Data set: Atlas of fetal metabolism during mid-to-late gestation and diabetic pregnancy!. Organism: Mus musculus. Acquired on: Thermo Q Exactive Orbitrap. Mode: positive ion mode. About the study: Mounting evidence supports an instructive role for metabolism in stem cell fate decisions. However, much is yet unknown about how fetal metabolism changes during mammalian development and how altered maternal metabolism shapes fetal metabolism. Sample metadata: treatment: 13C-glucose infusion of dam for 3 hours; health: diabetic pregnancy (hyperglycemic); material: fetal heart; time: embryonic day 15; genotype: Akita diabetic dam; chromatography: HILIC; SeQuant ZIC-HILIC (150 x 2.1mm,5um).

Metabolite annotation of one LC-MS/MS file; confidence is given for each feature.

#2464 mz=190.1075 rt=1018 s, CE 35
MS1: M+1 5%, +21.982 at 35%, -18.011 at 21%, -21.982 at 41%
116.071: 100 (C5H10NO2+ (loss of C3H6O2)); 98.061: 31 (C5H8NO+ (loss of C3H8O3)); 190.109: 20 (precursor); 149.025: 19; 125.827: 10; 75.041: 9
Assignment: Ion formula C8H16NO4+; adduct and structure open. Confidence 0.96.

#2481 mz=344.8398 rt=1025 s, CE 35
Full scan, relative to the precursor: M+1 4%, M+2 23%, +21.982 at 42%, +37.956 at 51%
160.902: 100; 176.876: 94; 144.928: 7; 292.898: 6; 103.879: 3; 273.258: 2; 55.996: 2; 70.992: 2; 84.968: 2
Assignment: Unknown.

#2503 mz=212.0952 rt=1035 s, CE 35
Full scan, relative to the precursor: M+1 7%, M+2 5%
212.095: 100 (precursor); 90.092: 8 (C4H12NO+ (loss of C3H6O3S)); 123.011: 6 (C3H7O3S+ (loss of C4H11NO)); 168.069: 4 (C5H14NO3S+ (loss of C2H4O)); 72.082: 2 (C4H10N+ (loss of C3H8O4S)); 141.022: 1 (C3H9O4S+ (loss of C4H9N)); 58.066: 1 (C3H8N+ (loss of C4H10O4S))
Assignment: Ion formula C7H18NO4S+; adduct and structure open. Likely class: Organic sulfonic acids and derivatives. Confidence 1.00.

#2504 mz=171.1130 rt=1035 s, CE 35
171.113: 100 (precursor); 125.108: 33 (C7H13N2+ (loss of CH2O2)); 89.072: 29 (C3H9N2O+ (loss of C5H6O)); 72.045: 14 (C3H6NO+ (loss of C5H9NO)); 154.086: 5 (C8H12NO2+ (loss of NH3)); 114.092: 4 (C6H12NO+ (loss of C2H3NO)); 83.086: 4 (C6H11+ (loss of C2H4N2O2)); 126.092: 3 (C7H12NO+ (loss of CH3NO)); 142.086: 3 (C7H12NO2+ (loss of CH3N)); 153.102: 2 (C8H13N2O+ (loss of H2O)); 108.081: 1 (C7H10N+ (loss of CH5NO2)); 60.091: 1
Assignment: Ion formula C8H15N2O2+; adduct and structure open. Confidence 0.99.
Ranked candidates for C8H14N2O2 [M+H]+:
1,5-diazecane-2,6-dione, O=C1CCCCNC(=O)CCN1 (10%)
other (90%)

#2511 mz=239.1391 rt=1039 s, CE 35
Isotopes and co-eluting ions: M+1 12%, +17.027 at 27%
193.134: 100 (C11H17N2O+ (loss of CH2O2)); 239.139: 34 (precursor); 212.128: 24 (C11H18NO3+ (loss of HCN)); 165.140: 11 (C10H17N2+ (loss of C2H2O3)); 176.108: 10 (C11H14NO+ (loss of CH5NO2)); 221.130: 10 (C12H17N2O2+ (loss of H2O)); 212.912: 8; 56.050: 6 (C3H6N+ (loss of C9H13NO3)); 166.123: 6 (C10H16NO+ (loss of C2H3NO2)); 148.112: 5 (C10H14N+ (loss of C2H5NO3)); 194.118: 5 (C11H16NO2+ (loss of CH3NO)); 89.060: 4; 164.108: 3; 110.061: 3; 122.838: 2; 89.861: 2
Assignment: Ion formula C12H19N2O3+; adduct and structure open. Likely class: Carboxylic acids and derivatives. Confidence 0.98.
Ranked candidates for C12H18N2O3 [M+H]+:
O=C(O)C1C2CNCC(C2)C2CCCC(=O)N21 (4%)
2-amino-6-(2-formyl-5-methylpyrrol-1-yl)hexanoic acid, Cc1ccc(C=O)n1CCCCC(N)C(=O)O (in silico) (4%)
O=C(O)C1CC2(CN1)CC1(CCCC1)NC2=O (3%)
other (89%)
